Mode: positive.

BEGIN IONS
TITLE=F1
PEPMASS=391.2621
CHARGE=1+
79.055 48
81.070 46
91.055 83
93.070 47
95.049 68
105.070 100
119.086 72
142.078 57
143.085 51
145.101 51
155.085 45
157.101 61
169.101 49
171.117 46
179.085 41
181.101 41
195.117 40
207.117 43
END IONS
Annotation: The ion is C27H35O2+. This ion alone may not settle the call. (p = 0.94). Observed at 939 s.
Peak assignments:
  79.055: C6H7+
  81.070: C6H9+
  91.055: C7H7+
  93.070: C7H9+
  95.049: C6H7O+
  105.070: C8H9+
  119.086: C9H11+
  142.078: C11H10+•
  143.085: C11H11+
  145.101: C11H13+
  155.085: C12H11+
  157.101: C12H13+
  169.101: C13H13+
  171.117: C13H15+
  179.085: C14H11+
  181.101: C14H13+
  195.117: C15H15+
  207.117: C16H15+

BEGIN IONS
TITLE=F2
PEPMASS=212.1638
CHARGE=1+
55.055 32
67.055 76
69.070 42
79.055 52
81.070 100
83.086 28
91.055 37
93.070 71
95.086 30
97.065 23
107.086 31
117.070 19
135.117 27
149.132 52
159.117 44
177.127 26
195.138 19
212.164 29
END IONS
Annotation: The ion is C12H22NO2+. (p = 1.00). Observed at 940 s.
Peak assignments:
  55.055: C4H7+
  67.055: C5H7+
  69.070: C5H9+
  79.055: C6H7+
  81.070: C6H9+
  83.086: C6H11+
  91.055: C7H7+
  93.070: C7H9+
  95.086: C7H11+
  97.065: C6H9O+
  107.086: C8H11+
  117.070: C9H9+ (C3H13NO2 lost)
  135.117: C10H15+ (C2H7NO2 lost)
  149.132: C11H17+ (CH5NO2 lost)
  159.117: C12H15+ (2 H2O + NH3 lost)
  177.127: C12H17O+ (H2O + NH3 lost)
  195.138: C12H19O2+ (NH3 lost)
  212.164: C12H22NO2+ (precursor)
Candidates, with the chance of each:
  12-amino-12-oxododecanoic acid, NC(=O)CCCCCCCCCCC(=O)O as [M+H-H2O]+ (in silico): 6%
  azacyclotridecane-2,13-dione, O=C1CCCCCCCCCCC(=O)N1 as [M+H]+: 6%
  other: 88%

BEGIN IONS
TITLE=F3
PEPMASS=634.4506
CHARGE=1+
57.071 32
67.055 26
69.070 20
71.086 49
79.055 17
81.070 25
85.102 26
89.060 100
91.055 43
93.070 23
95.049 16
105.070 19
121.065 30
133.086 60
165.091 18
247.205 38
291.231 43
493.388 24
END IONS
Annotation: The ion is C33H64NO10+. (p = 1.00). Observed at 941 s.
Peak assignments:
  57.071: C4H9+
  67.055: C5H7+
  69.070: C5H9+
  71.086: C5H11+
  79.055: C6H7+
  81.070: C6H9+
  85.102: C6H13+
  89.060: C4H9O2+
  91.055: C7H7+
  93.070: C7H9+
  95.049: C6H7O+
  105.070: C8H9+
  121.065: C8H9O+
  133.086: C6H13O3+
  165.091: C10H13O2+
  493.388: C30H53O5+

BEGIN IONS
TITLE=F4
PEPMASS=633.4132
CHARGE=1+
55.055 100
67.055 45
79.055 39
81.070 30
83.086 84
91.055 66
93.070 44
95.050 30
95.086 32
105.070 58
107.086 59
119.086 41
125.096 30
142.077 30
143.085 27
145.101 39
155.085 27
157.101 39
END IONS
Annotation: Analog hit: Fucoxanthin | CC(=O)OC1CC(C)(C)C(=C=CC(C)=CC=CC(C)=CC=CC=C(C)C=CC=C(C)C(=O)CC23OC2(C)CC(O)CC3(C)C)C(C)(O)C1 | [M+H]+ | delta -26.0157 | -C2H2. Formula C40H56O6, [M+H]+. Treat the relationship as a lead only. Observed at 946 s.
Peak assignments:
  55.055: C4H7+
  67.055: C5H7+
  79.055: C6H7+
  81.070: C6H9+
  83.086: C6H11+
  91.055: C7H7+
  93.070: C7H9+
  95.050: C6H7O+
  95.086: C7H11+
  105.070: C8H9+
  107.086: C8H11+
  119.086: C9H11+
  142.077: C11H10+•
  143.085: C11H11+
  145.101: C11H13+
  155.085: C12H11+
  157.101: C12H13+

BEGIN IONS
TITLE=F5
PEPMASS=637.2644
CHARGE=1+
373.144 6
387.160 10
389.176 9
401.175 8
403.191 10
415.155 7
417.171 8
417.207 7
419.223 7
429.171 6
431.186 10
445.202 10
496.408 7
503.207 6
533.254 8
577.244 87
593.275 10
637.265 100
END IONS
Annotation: Likely formula C36H36N4O7 ([M+H]+, ion C36H37N4O7+). Class: Tetrapyrroles and derivatives. (p = 0.90). Observed at 949 s.
Peak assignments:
  373.144: C24H21O4+
  387.160: C25H23O4+
  401.175: C26H25O4+
  417.207: C27H29O4+
  577.244: C34H33N4O5+ (C2H4O2 lost)
  593.275: C35H37N4O5+ (CO2 lost)
  637.265: C36H37N4O7+ (precursor)

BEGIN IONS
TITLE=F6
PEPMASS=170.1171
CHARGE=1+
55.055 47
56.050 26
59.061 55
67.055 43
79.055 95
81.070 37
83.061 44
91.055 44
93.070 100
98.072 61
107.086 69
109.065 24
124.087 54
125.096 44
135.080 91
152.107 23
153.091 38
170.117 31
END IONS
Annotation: The ion is C9H16NO2+. (p = 1.00). Observed at 963 s.
Peak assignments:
  55.055: C4H7+
  56.050: C3H6N+
  67.055: C5H7+
  79.055: C6H7+ (C3H9NO2 lost)
  81.070: C6H9+ (C3H7NO2 lost)
  91.055: C7H7+ (C2H9NO2 lost)
  93.070: C7H9+ (C2H7NO2 lost)
  107.086: C8H11+ (CH5NO2 lost)
  109.065: C7H9O+ (C2H7NO lost)
  125.096: C8H13O+ (CH3NO lost)
  135.080: C9H11O+ (H2O + NH3 lost)
  152.107: C9H14NO+ (H2O lost)
  153.091: C9H13O2+ (NH3 lost)
  170.117: C9H16NO2+ (precursor)

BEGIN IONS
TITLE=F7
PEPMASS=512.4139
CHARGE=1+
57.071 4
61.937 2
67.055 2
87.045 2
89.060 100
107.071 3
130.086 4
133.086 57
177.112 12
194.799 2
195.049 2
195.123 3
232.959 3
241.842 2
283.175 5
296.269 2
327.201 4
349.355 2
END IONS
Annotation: Likely formula C26H54O8 ([M+NH4]+, ion C26H58NO8+). (p = 0.92). Observed at 974 s.
Peak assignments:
  57.071: C4H9+
  89.060: C4H9O2+
  133.086: C6H13O3+
  177.112: C8H17O4+
  283.175: C12H27O7+
Candidates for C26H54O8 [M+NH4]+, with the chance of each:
  Dodecylheptaglycol, CCCCCCCCCCCCOCCOCCOCCOCCOCCOCCOCCO: 22%
  CCCCCCCCCCC(C)OCCOCCOCCOCCOCCOCCOCCO (in silico): 4%
  other: 74%

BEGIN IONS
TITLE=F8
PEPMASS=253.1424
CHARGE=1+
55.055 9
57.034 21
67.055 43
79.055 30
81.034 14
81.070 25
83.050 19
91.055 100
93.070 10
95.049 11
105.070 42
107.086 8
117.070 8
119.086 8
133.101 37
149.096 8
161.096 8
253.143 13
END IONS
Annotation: The ion is C14H21O4+. (p = 1.00). Observed at 976 s.
Peak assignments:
  55.055: C4H7+
  57.034: C3H5O+
  67.055: C5H7+
  79.055: C6H7+
  81.034: C5H5O+
  81.070: C6H9+
  83.050: C5H7O+
  91.055: C7H7+
  93.070: C7H9+
  95.049: C6H7O+
  105.070: C8H9+
  107.086: C8H11+
  117.070: C9H9+
  119.086: C9H11+
  133.101: C10H13+
  149.096: C10H13O+
  161.096: C11H13O+ (C3H8O3 lost)
  253.143: C14H21O4+ (precursor)

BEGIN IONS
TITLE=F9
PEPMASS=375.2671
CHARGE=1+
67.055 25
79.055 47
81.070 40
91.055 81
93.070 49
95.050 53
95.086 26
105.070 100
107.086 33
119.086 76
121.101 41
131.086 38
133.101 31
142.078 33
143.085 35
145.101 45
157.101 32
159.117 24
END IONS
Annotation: Tentative composition C27H35O+. (p = 0.74). Observed at 977 s.
Peak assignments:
  67.055: C5H7+
  79.055: C6H7+
  81.070: C6H9+
  91.055: C7H7+
  93.070: C7H9+
  95.050: C6H7O+
  95.086: C7H11+
  105.070: C8H9+
  107.086: C8H11+
  119.086: C9H11+
  121.101: C9H13+
  131.086: C10H11+
  133.101: C10H13+
  142.078: C11H10+•
  143.085: C11H11+
  145.101: C11H13+
  157.101: C12H13+
  159.117: C12H15+
Candidates, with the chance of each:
  3-hydroxy-10'-apo-alpha-carotenal, CC(C=CC=O)=CC=CC=C(C)C=CC=C(C)C=CC1C(C)=CC(O)CC1(C)C as [M+H-H2O]+: 13%
  CC(C=CC=O)=CC=CC=C(C)C=CC=C(C)C=CC1C(C)=CC=CC1(C)C as [M+H]+ (in silico): 9%
  other: 78%

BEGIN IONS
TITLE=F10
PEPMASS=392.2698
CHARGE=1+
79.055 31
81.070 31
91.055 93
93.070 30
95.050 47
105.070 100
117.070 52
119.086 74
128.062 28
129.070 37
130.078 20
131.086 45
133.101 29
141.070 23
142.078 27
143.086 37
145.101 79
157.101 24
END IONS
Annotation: Precursor ion composition C25H34N3O+; no structure assigned. Observed at 979 s.
Peak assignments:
  79.055: C6H7+
  81.070: C6H9+
  91.055: C7H7+
  93.070: C7H9+
  95.050: C6H7O+
  105.070: C8H9+
  117.070: C9H9+
  119.086: C9H11+
  128.062: C10H8+•
  129.070: C10H9+
  130.078: C10H10+•
  131.086: C10H11+
  133.101: C10H13+
  141.070: C11H9+
  142.078: C11H10+•
  143.086: C11H11+
  145.101: C11H13+
  157.101: C12H13+

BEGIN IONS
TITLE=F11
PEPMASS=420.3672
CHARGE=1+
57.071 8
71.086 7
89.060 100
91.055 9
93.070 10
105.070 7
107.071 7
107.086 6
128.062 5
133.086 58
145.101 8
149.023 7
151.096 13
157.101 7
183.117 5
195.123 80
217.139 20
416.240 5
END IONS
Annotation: The ion is C23H50NO5+. This ion alone may not settle the call. (p = 0.94). Observed at 1026 s.
Peak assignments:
  57.071: C4H9+
  71.086: C5H11+
  91.055: C7H7+
  93.070: C7H9+
  105.070: C8H9+
  107.071: C4H11O3+
  107.086: C8H11+
  145.101: C11H13+
  151.096: C6H15O4+
  157.101: C12H13+
  195.123: C8H19O5+

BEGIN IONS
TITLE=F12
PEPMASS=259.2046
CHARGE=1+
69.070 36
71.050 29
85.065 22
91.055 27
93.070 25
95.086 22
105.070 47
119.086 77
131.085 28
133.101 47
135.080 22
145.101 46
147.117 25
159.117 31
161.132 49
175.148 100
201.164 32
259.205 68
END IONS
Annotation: The ion is C18H27O+. (p = 1.00). Observed at 1027 s.
Peak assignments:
  69.070: C5H9+
  71.050: C4H7O+
  85.065: C5H9O+
  91.055: C7H7+
  93.070: C7H9+
  95.086: C7H11+
  105.070: C8H9+
  119.086: C9H11+
  131.085: C10H11+
  133.101: C10H13+
  135.080: C9H11O+
  145.101: C11H13+
  147.117: C11H15+
  159.117: C12H15+
  161.132: C12H17+ (C6H10O lost)
  175.148: C13H19+ (C5H8O lost)
  201.164: C15H21+ (C3H6O lost)
  259.205: C18H27O+ (precursor)

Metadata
Sample origin: Arabidopsis thaliana
MS platform: Q Exactive
Treatment: wounding
Setting: ambient light
Genotype: sulfotransferase 2a mutant
Material: leaves
Method: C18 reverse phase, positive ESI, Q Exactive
Time: 0 h after wounding
Extract: methanol-water (1:1)
Study: Athaliana WT mutant 0-6h positive mode
MassIVE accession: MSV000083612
